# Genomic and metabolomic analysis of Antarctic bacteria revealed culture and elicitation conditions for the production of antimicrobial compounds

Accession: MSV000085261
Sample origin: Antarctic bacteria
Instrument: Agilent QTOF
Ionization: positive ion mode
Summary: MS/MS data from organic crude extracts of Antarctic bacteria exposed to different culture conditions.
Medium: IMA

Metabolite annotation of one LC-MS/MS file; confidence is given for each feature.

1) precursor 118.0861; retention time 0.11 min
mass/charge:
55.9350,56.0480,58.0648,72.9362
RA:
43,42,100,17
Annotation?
Composition C5H12NO2+; not identified further.
Annotated peaks: 58.0648 = C3H8N+ (loss of C2H4O2); 56.0480 = C3H6N+ (loss of C2H6O2)

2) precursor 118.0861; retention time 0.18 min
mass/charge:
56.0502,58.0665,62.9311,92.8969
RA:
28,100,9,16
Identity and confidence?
Composition C5H12NO2+; not identified further.
Annotated peaks: 58.0665 = C3H8N+ (loss of C2H4O2); 56.0502 = C3H6N+ (loss of C2H6O2)

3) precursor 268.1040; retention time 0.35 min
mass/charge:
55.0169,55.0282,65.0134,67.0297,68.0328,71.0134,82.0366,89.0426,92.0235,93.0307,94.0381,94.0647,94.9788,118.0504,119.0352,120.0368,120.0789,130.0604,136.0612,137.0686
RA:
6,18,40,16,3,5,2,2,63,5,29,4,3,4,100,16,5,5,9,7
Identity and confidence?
C10H13N5O4, [M+H]+: Adenosine or an isomer (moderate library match). Nc1ncnc2c1ncn2C1OC(CO)C(O)C1O.
Annotated peaks: 119.0352 = C5H3N4+; 92.0235 = C4H2N3+; 71.0134 = C3H3O2+; 67.0297 = C3H3N2+; 65.0134 = C3HN2+; 55.0282 = C2H3N2+

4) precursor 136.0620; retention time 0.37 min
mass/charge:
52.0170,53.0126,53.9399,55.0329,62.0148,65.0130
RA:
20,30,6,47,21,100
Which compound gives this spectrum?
Composition C5H6N5+; not identified further. May be an in-source fragment.
Annotated peaks: 65.0130 = C3HN2+ (loss of C2H5N3); 53.0126 = C2HN2+ (loss of C3H5N3); 52.0170 = C3H2N+ (loss of C2H4N4)

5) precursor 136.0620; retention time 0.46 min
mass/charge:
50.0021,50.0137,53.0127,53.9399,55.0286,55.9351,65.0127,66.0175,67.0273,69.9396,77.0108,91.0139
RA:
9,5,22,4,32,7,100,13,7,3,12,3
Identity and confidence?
Composition C5H6N5+; not identified further.
Annotated peaks: 67.0273 = C3H3N2+ (loss of C2H3N3); 65.0127 = C3HN2+ (loss of C2H5N3); 55.0286 = C2H3N2+ (loss of C3H3N3); 53.0127 = C2HN2+ (loss of C3H5N3); 50.0021 = C3N+ (loss of C2H6N4)

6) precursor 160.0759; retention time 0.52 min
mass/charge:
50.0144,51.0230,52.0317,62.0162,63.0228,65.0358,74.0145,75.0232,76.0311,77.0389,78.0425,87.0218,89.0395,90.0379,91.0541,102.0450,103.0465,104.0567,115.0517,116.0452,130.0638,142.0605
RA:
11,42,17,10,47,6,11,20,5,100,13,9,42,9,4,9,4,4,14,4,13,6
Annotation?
Likely formula C10H9NO ([M+H]+, ion C10H10NO+).
Annotated peaks: 130.0638 = C9H8N+ (loss of CH2O); 89.0395 = C7H5+ (loss of C3H5NO); 77.0389 = C6H5+ (loss of C4H5NO); 63.0228 = C5H3+ (loss of C5H7NO); 51.0230 = C4H3+

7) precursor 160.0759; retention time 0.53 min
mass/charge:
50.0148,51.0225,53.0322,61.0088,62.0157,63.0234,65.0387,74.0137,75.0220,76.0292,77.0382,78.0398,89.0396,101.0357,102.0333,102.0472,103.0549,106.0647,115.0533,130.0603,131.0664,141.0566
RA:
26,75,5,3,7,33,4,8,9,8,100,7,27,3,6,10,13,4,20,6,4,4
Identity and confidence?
Composition C10H10NO+; not identified further.
Annotated peaks: 115.0533 = C9H7+ (loss of CH3NO); 103.0549 = C8H7+ (loss of C2H3NO); 102.0333 = C7H4N+ (loss of C3H6O); 89.0396 = C7H5+ (loss of C3H5NO); 77.0382 = C6H5+ (loss of C4H5NO); 63.0234 = C5H3+ (loss of C5H7NO); 51.0225 = C4H3+

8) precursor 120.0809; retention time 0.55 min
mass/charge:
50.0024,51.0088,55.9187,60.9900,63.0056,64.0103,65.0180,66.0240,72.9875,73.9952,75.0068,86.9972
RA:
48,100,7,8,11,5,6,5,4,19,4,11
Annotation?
Composition C8H10N+; not identified further.
Annotated peaks: 50.0024 = C3N+ (loss of C5H10)

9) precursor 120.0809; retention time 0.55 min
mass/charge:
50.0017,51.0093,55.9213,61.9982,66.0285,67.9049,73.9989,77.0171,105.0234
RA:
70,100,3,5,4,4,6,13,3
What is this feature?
Composition C8H10N+; not identified further.
Annotated peaks: 50.0017 = C3N+ (loss of C5H10)

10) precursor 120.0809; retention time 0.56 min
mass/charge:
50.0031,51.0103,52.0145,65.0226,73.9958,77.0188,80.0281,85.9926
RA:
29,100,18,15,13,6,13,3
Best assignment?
Composition C8H10N+; not identified further.
Annotated peaks: 50.0031 = C3N+ (loss of C5H10)

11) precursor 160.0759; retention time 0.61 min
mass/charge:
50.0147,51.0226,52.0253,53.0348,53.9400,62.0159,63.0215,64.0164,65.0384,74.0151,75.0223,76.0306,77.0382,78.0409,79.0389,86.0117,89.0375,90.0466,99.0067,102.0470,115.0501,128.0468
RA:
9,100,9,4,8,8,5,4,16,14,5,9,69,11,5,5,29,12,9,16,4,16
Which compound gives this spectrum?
Composition C10H10NO+; not identified further.
Annotated peaks: 89.0375 = C7H5+ (loss of C3H5NO); 77.0382 = C6H5+ (loss of C4H5NO); 65.0384 = C5H5+ (loss of C5H5NO); 63.0215 = C5H3+ (loss of C5H7NO); 51.0226 = C4H3+

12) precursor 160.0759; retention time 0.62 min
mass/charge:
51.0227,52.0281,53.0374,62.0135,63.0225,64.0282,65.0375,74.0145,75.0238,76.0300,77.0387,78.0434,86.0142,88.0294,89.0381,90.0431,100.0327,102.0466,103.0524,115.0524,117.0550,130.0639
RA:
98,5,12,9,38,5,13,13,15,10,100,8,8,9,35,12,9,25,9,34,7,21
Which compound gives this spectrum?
Likely formula C10H9NO ([M+H]+, ion C10H10NO+).
Annotated peaks: 130.0639 = C9H8N+ (loss of CH2O); 115.0524 = C9H7+ (loss of CH3NO); 89.0381 = C7H5+ (loss of C3H5NO); 77.0387 = C6H5+ (loss of C4H5NO); 65.0375 = C5H5+ (loss of C5H5NO); 63.0225 = C5H3+ (loss of C5H7NO); 53.0374 = C4H5+; 51.0227 = C4H3+

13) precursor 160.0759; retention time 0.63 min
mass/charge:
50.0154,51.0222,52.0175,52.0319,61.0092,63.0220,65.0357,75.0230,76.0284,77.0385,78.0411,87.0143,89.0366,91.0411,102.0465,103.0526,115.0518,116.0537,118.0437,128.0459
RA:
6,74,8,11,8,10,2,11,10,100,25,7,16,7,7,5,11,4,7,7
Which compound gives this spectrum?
Composition C10H10NO+; not identified further.
Annotated peaks: 103.0526 = C8H7+ (loss of C2H3NO); 77.0385 = C6H5+ (loss of C4H5NO); 63.0220 = C5H3+ (loss of C5H7NO); 52.0175 = C3H2N+; 51.0222 = C4H3+

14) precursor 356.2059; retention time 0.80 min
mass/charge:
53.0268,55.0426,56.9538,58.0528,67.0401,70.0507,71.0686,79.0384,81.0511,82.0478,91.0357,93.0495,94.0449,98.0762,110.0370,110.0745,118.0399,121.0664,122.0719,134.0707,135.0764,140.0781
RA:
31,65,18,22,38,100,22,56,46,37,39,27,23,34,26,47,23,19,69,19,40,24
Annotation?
No annotation.

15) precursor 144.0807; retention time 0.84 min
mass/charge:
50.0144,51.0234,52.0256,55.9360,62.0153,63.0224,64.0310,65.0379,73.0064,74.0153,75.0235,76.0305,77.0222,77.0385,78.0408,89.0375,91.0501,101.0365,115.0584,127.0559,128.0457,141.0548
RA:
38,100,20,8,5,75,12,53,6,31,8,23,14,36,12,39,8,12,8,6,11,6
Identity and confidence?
Composition C10H10N+; not identified further.
Annotated peaks: 89.0375 = C7H5+ (loss of C3H5N); 77.0385 = C6H5+ (loss of C4H5N); 65.0379 = C5H5+ (loss of C5H5N); 63.0224 = C5H3+ (loss of C5H7N); 51.0234 = C4H3+ (loss of C6H7N)

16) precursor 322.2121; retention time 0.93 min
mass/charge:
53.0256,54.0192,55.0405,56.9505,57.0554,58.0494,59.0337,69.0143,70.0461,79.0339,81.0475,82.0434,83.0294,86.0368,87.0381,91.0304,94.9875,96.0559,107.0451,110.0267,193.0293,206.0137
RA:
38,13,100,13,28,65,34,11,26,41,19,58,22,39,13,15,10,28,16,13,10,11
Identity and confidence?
No confident match or formula.

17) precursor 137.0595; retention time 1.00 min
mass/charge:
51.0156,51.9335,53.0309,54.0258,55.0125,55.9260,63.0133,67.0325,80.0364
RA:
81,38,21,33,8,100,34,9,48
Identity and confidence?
Unassigned.

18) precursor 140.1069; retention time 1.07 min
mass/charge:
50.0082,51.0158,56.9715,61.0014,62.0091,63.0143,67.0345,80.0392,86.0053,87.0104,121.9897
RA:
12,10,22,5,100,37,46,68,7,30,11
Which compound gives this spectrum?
No confident match or formula.

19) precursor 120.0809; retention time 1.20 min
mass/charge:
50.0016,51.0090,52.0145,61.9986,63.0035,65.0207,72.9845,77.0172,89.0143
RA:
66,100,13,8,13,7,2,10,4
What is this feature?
Composition C8H10N+; not identified further.
Annotated peaks: 50.0016 = C3N+ (loss of C5H10)

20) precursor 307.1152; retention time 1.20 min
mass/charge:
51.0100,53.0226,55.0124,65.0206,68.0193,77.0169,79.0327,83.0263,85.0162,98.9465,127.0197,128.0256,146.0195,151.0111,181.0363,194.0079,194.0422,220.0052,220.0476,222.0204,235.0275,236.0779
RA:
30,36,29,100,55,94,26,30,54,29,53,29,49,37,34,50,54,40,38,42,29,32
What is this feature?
Unknown.

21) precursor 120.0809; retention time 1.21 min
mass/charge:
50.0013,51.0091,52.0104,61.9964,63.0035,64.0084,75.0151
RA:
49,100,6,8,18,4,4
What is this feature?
Composition C8H10N+; not identified further.
Annotated peaks: 50.0013 = C3N+ (loss of C5H10)

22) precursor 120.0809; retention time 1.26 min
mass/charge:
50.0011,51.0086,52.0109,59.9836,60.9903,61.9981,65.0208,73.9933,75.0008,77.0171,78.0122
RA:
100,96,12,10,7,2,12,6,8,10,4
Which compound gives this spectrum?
Composition C8H10N+; not identified further.
Annotated peaks: 50.0011 = C3N+ (loss of C5H10)

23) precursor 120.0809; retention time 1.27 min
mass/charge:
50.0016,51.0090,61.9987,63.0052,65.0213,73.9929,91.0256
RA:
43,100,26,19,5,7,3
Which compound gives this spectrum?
Composition C8H10N+; not identified further.
Annotated peaks: 50.0016 = C3N+ (loss of C5H10)

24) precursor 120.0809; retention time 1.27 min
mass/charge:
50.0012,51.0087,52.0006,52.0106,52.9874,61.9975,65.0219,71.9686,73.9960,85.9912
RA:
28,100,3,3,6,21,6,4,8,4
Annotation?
Composition C8H10N+; not identified further.
Annotated peaks: 50.0012 = C3N+ (loss of C5H10)

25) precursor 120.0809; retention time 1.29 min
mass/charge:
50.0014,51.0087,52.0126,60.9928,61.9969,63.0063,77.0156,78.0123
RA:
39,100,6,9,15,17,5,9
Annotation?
Composition C8H10N+; not identified further.
Annotated peaks: 50.0014 = C3N+ (loss of C5H10)
